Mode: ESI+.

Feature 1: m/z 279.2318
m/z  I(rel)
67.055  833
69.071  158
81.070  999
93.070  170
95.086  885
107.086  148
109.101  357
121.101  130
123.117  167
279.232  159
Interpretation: Ion formula C18H31O2+; adduct and structure open. Class: Fatty Acyls. Observed at 625 s.
Annotated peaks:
  279.232 C18H31O2+ (precursor)
  123.117 C9H15+
  121.101 C9H13+
  109.101 C8H13+
  107.086 C8H11+
  95.086 C7H11+
  93.070 C7H9+
  81.070 C6H9+
  69.071 C5H9+
  67.055 C5H7+

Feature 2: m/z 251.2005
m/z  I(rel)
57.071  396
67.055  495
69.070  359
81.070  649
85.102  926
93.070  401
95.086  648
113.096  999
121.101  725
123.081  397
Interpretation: Ion formula C16H27O2+; adduct and structure open. Observed at 612 s.
Annotated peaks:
  123.081 C8H11O+
  121.101 C9H13+
  113.096 C7H13O+
  95.086 C7H11+
  93.070 C7H9+
  85.102 C6H13+
  81.070 C6H9+
  69.070 C5H9+
  67.055 C5H7+
  57.071 C4H9+

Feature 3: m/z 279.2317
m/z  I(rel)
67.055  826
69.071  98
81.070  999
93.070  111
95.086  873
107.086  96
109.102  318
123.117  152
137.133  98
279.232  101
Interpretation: Ion formula C18H31O2+; adduct and structure open. Observed at 609 s.
Annotated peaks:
  279.232 C18H31O2+ (precursor)
  137.133 C10H17+
  123.117 C9H15+
  109.102 C8H13+
  107.086 C8H11+
  95.086 C7H11+
  93.070 C7H9+
  81.070 C6H9+
  69.071 C5H9+
  67.055 C5H7+

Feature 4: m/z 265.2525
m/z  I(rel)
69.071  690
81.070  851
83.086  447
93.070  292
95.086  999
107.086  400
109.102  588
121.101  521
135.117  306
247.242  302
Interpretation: [M+H-H2O]+ of FA 18:1, C18H34O2; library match, given at the level the spectrum supports. Double-bond position and branching are not determined. Observed at 610 s.
Annotated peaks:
  247.242 C18H31+
  135.117 C10H15+
  121.101 C9H13+
  109.102 C8H13+
  107.086 C8H11+
  95.086 C7H11+
  93.070 C7H9+
  83.086 C6H11+
  81.070 C6H9+
  69.071 C5H9+

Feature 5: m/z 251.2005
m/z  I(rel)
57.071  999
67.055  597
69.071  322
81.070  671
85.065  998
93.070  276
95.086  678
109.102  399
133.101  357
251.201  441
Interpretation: Ion formula C16H27O2+; adduct and structure open. Observed at 618 s.
Annotated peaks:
  251.201 C16H27O2+ (precursor)
  133.101 C10H13+
  109.102 C8H13+
  95.086 C7H11+
  93.070 C7H9+
  85.065 C5H9O+
  81.070 C6H9+
  69.071 C5H9+
  67.055 C5H7+
  57.071 C4H9+

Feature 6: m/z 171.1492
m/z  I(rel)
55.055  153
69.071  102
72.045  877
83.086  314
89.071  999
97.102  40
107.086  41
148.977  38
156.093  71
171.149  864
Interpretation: Likely formula C9H18N2O ([M+H]+, ion C9H19N2O+). Observed at 618 s.
Structure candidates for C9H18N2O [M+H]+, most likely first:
  3-Cyclohexyl-1,1-dimethylurea, CN(C)C(=O)NC1CCCCC1, p=0.49
  something else, p=0.51
Annotated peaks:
  171.149 C9H19N2O+ (precursor)
  107.086 C8H11+
  89.071 C3H9N2O+
  83.086 C6H11+
  72.045 C3H6NO+
  69.071 C5H9+
  55.055 C4H7+

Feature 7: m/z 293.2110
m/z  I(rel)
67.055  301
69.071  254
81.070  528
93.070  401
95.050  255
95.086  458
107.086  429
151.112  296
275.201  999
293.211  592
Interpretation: Ion formula C18H29O3+; adduct and structure open. Observed at 612 s.
Annotated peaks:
  293.211 C18H29O3+ (precursor)
  275.201 C18H27O2+
  151.112 C10H15O+
  107.086 C8H11+
  95.086 C7H11+
  95.050 C6H7O+
  93.070 C7H9+
  81.070 C6H9+
  69.071 C5H9+
  67.055 C5H7+

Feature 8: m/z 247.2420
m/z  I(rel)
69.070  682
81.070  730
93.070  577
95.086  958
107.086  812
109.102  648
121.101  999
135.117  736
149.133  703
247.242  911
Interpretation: Ion formula C18H31+; adduct and structure open. May be an in-source fragment of scan 4. Observed at 610 s.
Annotated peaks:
  247.242 C18H31+ (precursor)
  149.133 C11H17+
  135.117 C10H15+
  121.101 C9H13+
  109.102 C8H13+
  107.086 C8H11+
  95.086 C7H11+
  93.070 C7H9+
  81.070 C6H9+
  69.070 C5H9+

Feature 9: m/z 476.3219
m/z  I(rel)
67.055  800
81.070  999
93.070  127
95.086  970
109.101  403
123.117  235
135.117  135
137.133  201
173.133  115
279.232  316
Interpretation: Ion formula C24H46NO8+; adduct and structure open. Observed at 606 s.
Annotated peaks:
  279.232 C18H31O2+
  173.133 C13H17+
  137.133 C10H17+
  135.117 C10H15+
  123.117 C9H15+
  109.101 C8H13+
  95.086 C7H11+
  93.070 C7H9+
  81.070 C6H9+
  67.055 C5H7+

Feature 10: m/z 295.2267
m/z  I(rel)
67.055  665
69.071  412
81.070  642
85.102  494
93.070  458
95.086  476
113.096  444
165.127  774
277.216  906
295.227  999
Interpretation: Ion formula C18H31O3+; adduct and structure open. Observed at 605 s.
Annotated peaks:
  295.227 C18H31O3+ (precursor)
  277.216 C18H29O2+
  165.127 C11H17O+
  113.096 C7H13O+
  95.086 C7H11+
  93.070 C7H9+
  85.102 C6H13+
  81.070 C6H9+
  69.071 C5H9+
  67.055 C5H7+

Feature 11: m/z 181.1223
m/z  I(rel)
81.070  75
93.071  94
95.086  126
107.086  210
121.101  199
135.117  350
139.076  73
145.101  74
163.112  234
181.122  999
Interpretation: [M+H]+, C11H16O2, O=C1C=C2C(C)(C)CCCC2(C)O1, Dihydroactinidiolide [level 2]. Observed at 614 s.
Annotated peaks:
  181.122 C11H17O2+ (precursor)
  163.112 C11H15O+
  145.101 C11H13+
  139.076 C8H11O2+
  135.117 C10H15+
  121.101 C9H13+
  107.086 C8H11+
  95.086 C7H11+
  93.071 C7H9+
  81.070 C6H9+

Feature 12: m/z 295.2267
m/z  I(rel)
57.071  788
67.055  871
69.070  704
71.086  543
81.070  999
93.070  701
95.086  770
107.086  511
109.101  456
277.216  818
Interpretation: Ion formula C18H31O3+; adduct and structure open. Observed at 623 s.
Annotated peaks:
  277.216 C18H29O2+
  109.101 C8H13+
  107.086 C8H11+
  95.086 C7H11+
  93.070 C7H9+
  81.070 C6H9+
  71.086 C5H11+
  69.070 C5H9+
  67.055 C5H7+
  57.071 C4H9+

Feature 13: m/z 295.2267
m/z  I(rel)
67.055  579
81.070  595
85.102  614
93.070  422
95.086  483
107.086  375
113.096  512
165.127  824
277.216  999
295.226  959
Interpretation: Ion formula C18H31O3+; adduct and structure open. Observed at 610 s.
Annotated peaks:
  295.226 C18H31O3+ (precursor)
  277.216 C18H29O2+
  165.127 C11H17O+
  113.096 C7H13O+
  107.086 C8H11+
  95.086 C7H11+
  93.070 C7H9+
  85.102 C6H13+
  81.070 C6H9+
  67.055 C5H7+

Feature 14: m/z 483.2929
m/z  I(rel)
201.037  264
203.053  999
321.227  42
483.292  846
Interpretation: Likely formula C24H44O8 ([M+Na]+, ion C24H44NaO8+). Observed at 614 s.
Annotated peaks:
  483.292 C24H44NaO8+ (precursor)
  321.227 C16H33O6+
  203.053 C6H12NaO6+
  201.037 C6H10NaO6+

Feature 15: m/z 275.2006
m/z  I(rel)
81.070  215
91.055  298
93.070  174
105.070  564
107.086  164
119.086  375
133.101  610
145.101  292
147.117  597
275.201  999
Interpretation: Ion formula C18H27O2+; adduct and structure open. Class: Fatty Acyls. Observed at 604 s.
Annotated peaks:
  275.201 C18H27O2+ (precursor)
  147.117 C11H15+
  145.101 C11H13+
  133.101 C10H13+
  119.086 C9H11+
  107.086 C8H11+
  105.070 C8H9+
  93.070 C7H9+
  91.055 C7H7+
  81.070 C6H9+

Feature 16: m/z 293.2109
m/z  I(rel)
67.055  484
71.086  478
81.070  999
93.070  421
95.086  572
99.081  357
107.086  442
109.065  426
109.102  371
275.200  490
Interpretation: Ion formula C18H29O3+; adduct and structure open. Observed at 625 s.
Annotated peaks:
  109.102 C8H13+
  109.065 C7H9O+
  107.086 C8H11+
  99.081 C6H11O+
  95.086 C7H11+
  93.070 C7H9+
  81.070 C6H9+
  71.086 C5H11+
  67.055 C5H7+

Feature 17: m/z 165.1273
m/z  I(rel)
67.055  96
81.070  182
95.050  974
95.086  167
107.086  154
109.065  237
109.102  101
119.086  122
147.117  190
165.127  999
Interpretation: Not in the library, but it fragments like Cashmeran (CC1C(C)(C)C2=C(C(=O)CCC2)C1(C)C) offset by -42.0470 = -C3H6. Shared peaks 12, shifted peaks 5. Ion C11H17O+, neutral C11H16O. Treat the relationship as a lead only. Observed at 603 s.
Annotated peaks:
  165.127 C11H17O+ (precursor)
  147.117 C11H15+
  119.086 C9H11+
  109.102 C8H13+
  109.065 C7H9O+
  107.086 C8H11+
  95.086 C7H11+
  95.050 C6H7O+
  81.070 C6H9+
  67.055 C5H7+

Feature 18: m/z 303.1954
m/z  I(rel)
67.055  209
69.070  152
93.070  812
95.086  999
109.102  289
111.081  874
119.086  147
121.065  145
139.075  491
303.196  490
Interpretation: Ion formula C19H27O3+; adduct and structure open. Observed at 628 s.
Annotated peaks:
  303.196 C19H27O3+ (precursor)
  139.075 C8H11O2+
  121.065 C8H9O+
  119.086 C9H11+
  111.081 C7H11O+
  109.102 C8H13+
  95.086 C7H11+
  93.070 C7H9+
  69.070 C5H9+
  67.055 C5H7+

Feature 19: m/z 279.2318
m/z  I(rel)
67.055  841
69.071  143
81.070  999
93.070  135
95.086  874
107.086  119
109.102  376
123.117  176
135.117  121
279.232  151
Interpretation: Ion formula C18H31O2+; adduct and structure open. Observed at 614 s.
Annotated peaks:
  279.232 C18H31O2+ (precursor)
  135.117 C10H15+
  123.117 C9H15+
  109.102 C8H13+
  107.086 C8H11+
  95.086 C7H11+
  93.070 C7H9+
  81.070 C6H9+
  69.071 C5H9+
  67.055 C5H7+

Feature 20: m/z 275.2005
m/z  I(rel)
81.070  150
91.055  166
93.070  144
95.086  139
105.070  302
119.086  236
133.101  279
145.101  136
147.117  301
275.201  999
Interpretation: Ion formula C18H27O2+; adduct and structure open. Observed at 610 s.
Annotated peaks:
  275.201 C18H27O2+ (precursor)
  147.117 C11H15+
  145.101 C11H13+
  133.101 C10H13+
  119.086 C9H11+
  105.070 C8H9+
  95.086 C7H11+
  93.070 C7H9+
  91.055 C7H7+
  81.070 C6H9+

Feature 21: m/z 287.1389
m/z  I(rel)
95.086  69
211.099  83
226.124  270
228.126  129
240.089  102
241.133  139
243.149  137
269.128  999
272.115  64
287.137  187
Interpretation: Likely formula C16H18N2O3 ([M+H]+, ion C16H19N2O3+). Observed at 613 s.
Annotated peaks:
  287.137 C16H19N2O3+ (precursor)
  269.128 C16H17N2O2+
  243.149 C15H19N2O+
  241.133 C15H17N2O+
  228.126 C14H16N2O+•
  95.086 C7H11+

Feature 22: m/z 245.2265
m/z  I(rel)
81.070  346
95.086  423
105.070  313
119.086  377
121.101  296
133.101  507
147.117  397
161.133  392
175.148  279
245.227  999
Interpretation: Ion formula C18H29+; adduct and structure open. Observed at 620 s.
Annotated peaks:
  245.227 C18H29+ (precursor)
  175.148 C13H19+
  161.133 C12H17+
  147.117 C11H15+
  133.101 C10H13+
  121.101 C9H13+
  119.086 C9H11+
  105.070 C8H9+
  95.086 C7H11+
  81.070 C6H9+

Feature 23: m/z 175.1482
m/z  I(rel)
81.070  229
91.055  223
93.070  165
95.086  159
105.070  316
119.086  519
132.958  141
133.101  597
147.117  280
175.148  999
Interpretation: Ion formula C13H19+; adduct and structure open. Observed at 622 s.
Structure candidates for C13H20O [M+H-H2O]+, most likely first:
  2,5,5-trimethyl-1,3,6,7-tetrahydronaphthalen-2-ol, CC1(O)CC=C2C(=CCCC2(C)C)C1, p=0.12
  CC1=CC2=CC(O)CC(C)(C)C2CC1 (in silico), p=0.03
  something else, p=0.85
Annotated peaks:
  175.148 C13H19+ (precursor)
  147.117 C11H15+
  133.101 C10H13+
  119.086 C9H11+
  105.070 C8H9+
  95.086 C7H11+
  93.070 C7H9+
  91.055 C7H7+
  81.070 C6H9+

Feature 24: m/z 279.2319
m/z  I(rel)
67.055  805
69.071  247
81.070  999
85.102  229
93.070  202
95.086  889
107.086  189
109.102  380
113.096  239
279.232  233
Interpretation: Ion formula C18H31O2+; adduct and structure open. Observed at 620 s.
Annotated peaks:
  279.232 C18H31O2+ (precursor)
  113.096 C7H13O+
  109.102 C8H13+
  107.086 C8H11+
  95.086 C7H11+
  93.070 C7H9+
  85.102 C6H13+
  81.070 C6H9+
  69.071 C5H9+
  67.055 C5H7+

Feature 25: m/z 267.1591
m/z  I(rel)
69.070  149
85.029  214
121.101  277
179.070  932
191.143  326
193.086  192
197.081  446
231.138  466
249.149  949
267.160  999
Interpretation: Ion formula C15H23O4+; adduct and structure open. Observed at 605 s.
Annotated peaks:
  267.160 C15H23O4+ (precursor)
  249.149 C15H21O3+
  231.138 C15H19O2+
  197.081 C10H13O4+
  193.086 C11H13O3+
  191.143 C13H19O+
  179.070 C10H11O3+
  121.101 C9H13+
  85.029 C4H5O2+
  69.070 C5H9+

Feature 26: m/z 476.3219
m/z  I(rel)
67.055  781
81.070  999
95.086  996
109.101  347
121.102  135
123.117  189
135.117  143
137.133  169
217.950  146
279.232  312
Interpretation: Likely formula C24H42O8 ([M+NH4]+, ion C24H46NO8+). Observed at 611 s.
Annotated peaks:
  137.133 C10H17+
  135.117 C10H15+
  123.117 C9H15+
  121.102 C9H13+
  109.101 C8H13+
  95.086 C7H11+
  81.070 C6H9+
  67.055 C5H7+

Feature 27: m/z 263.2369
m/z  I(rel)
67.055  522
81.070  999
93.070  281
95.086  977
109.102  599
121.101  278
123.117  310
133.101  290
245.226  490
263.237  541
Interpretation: Ion formula C18H31O+; adduct and structure open. Class: Fatty Acyls. Observed at 629 s.
Annotated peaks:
  263.237 C18H31O+ (precursor)
  245.226 C18H29+
  133.101 C10H13+
  123.117 C9H15+
  121.101 C9H13+
  109.102 C8H13+
  95.086 C7H11+
  93.070 C7H9+
  81.070 C6H9+
  67.055 C5H7+

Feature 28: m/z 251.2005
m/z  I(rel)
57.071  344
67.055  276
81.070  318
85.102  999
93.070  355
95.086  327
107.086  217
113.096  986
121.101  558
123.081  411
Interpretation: Ion formula C16H27O2+; adduct and structure open. Observed at 607 s.
Annotated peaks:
  123.081 C8H11O+
  121.101 C9H13+
  113.096 C7H13O+
  107.086 C8H11+
  95.086 C7H11+
  93.070 C7H9+
  85.102 C6H13+
  81.070 C6H9+
  67.055 C5H7+
  57.071 C4H9+

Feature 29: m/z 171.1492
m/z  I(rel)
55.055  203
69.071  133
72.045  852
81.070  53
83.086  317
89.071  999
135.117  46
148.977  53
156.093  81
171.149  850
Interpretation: Likely formula C9H18N2O ([M+H]+, ion C9H19N2O+). Observed at 624 s.
Structure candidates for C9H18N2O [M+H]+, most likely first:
  3-Cyclohexyl-1,1-dimethylurea, CN(C)C(=O)NC1CCCCC1, p=0.49
  something else, p=0.51
Annotated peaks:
  171.149 C9H19N2O+ (precursor)
  89.071 C3H9N2O+
  83.086 C6H11+
  81.070 C6H9+
  72.045 C3H6NO+
  69.071 C5H9+
  55.055 C4H7+

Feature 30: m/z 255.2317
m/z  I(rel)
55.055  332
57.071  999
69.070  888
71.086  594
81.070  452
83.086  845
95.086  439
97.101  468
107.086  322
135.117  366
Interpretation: Ion formula C16H31O2+; adduct and structure open. Class: Fatty Acyls. Observed at 616 s.
Annotated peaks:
  135.117 C10H15+
  107.086 C8H11+
  97.101 C7H13+
  95.086 C7H11+
  83.086 C6H11+
  81.070 C6H9+
  71.086 C5H11+
  69.070 C5H9+
  57.071 C4H9+
  55.055 C4H7+

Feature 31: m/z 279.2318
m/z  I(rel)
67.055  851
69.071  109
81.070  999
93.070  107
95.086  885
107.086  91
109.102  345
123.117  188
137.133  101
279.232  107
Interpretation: Ion formula C18H31O2+; adduct and structure open. Class: Fatty Acyls. Observed at 604 s.
Annotated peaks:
  279.232 C18H31O2+ (precursor)
  137.133 C10H17+
  123.117 C9H15+
  109.102 C8H13+
  107.086 C8H11+
  95.086 C7H11+
  93.070 C7H9+
  81.070 C6H9+
  69.071 C5H9+
  67.055 C5H7+

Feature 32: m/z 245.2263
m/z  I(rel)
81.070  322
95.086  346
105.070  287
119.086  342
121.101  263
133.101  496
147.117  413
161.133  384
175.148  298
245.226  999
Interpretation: Ion formula C18H29+; adduct and structure open. Observed at 626 s.
Annotated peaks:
  245.226 C18H29+ (precursor)
  175.148 C13H19+
  161.133 C12H17+
  147.117 C11H15+
  133.101 C10H13+
  121.101 C9H13+
  119.086 C9H11+
  105.070 C8H9+
  95.086 C7H11+
  81.070 C6H9+

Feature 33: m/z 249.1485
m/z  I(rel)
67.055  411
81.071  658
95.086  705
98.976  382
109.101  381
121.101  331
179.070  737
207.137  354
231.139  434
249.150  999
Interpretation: Ion formula C15H21O3+; adduct and structure open. Observed at 605 s.
Annotated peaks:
  249.150 C15H21O3+ (precursor)
  231.139 C15H19O2+
  179.070 C10H11O3+
  121.101 C9H13+
  109.101 C8H13+
  95.086 C7H11+
  81.071 C6H9+
  67.055 C5H7+

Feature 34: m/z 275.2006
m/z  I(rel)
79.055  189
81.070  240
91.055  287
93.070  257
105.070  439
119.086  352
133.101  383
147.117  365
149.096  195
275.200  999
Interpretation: Ion formula C18H27O2+; adduct and structure open. Class: Fatty Acyls. Observed at 628 s.
Annotated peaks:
  275.200 C18H27O2+ (precursor)
  149.096 C10H13O+
  147.117 C11H15+
  133.101 C10H13+
  119.086 C9H11+
  105.070 C8H9+
  93.070 C7H9+
  91.055 C7H7+
  81.070 C6H9+
  79.055 C6H7+

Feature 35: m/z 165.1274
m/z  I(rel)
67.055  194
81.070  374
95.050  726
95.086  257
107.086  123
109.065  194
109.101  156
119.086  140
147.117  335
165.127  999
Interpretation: Ion formula C11H17O+; adduct and structure open. Observed at 624 s.
Annotated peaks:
  165.127 C11H17O+ (precursor)
  147.117 C11H15+
  119.086 C9H11+
  109.101 C8H13+
  109.065 C7H9O+
  107.086 C8H11+
  95.086 C7H11+
  95.050 C6H7O+
  81.070 C6H9+
  67.055 C5H7+

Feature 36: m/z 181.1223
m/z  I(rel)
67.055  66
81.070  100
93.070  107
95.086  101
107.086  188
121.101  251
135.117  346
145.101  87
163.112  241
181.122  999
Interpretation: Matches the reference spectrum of Dihydroactinidiolide. Formula C11H16O2, ion [M+H]+, structure CC1(C)CCCC2(C)OC(=O)C=C12. Observed at 608 s.
Annotated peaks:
  181.122 C11H17O2+ (precursor)
  163.112 C11H15O+
  145.101 C11H13+
  135.117 C10H15+
  121.101 C9H13+
  107.086 C8H11+
  95.086 C7H11+
  93.070 C7H9+
  81.070 C6H9+
  67.055 C5H7+

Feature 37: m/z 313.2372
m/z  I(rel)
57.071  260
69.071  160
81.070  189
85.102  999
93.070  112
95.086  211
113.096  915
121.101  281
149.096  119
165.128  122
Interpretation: Ion formula C18H33O4+; adduct and structure open. Observed at 606 s.
Structure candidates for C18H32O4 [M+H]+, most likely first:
  10,12-dioxooctadecanoic acid, CCCCCCC(=O)CC(=O)CCCCCCCCC(=O)O, p=0.13
  something else, p=0.87
Annotated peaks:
  165.128 C11H17O+
  149.096 C10H13O+
  121.101 C9H13+
  113.096 C7H13O+
  95.086 C7H11+
  93.070 C7H9+
  85.102 C6H13+
  81.070 C6H9+
  69.071 C5H9+
  57.071 C4H9+

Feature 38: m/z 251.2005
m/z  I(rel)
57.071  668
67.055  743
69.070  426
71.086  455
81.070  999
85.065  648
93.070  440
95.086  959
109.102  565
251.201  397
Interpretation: Ion formula C16H27O2+; adduct and structure open. Observed at 623 s.
Annotated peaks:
  251.201 C16H27O2+ (precursor)
  109.102 C8H13+
  95.086 C7H11+
  93.070 C7H9+
  85.065 C5H9O+
  81.070 C6H9+
  71.086 C5H11+
  69.070 C5H9+
  67.055 C5H7+
  57.071 C4H9+

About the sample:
Organism or sample type: Chlorogloeopsis fritschii PCC 6912
Acquired on: Q Exactive HF
Preparation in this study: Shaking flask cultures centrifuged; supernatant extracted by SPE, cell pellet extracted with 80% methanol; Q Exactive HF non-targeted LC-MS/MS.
Setting: shaking flask culture
Extract: solid phase extraction
Material: culture supernatant
Study: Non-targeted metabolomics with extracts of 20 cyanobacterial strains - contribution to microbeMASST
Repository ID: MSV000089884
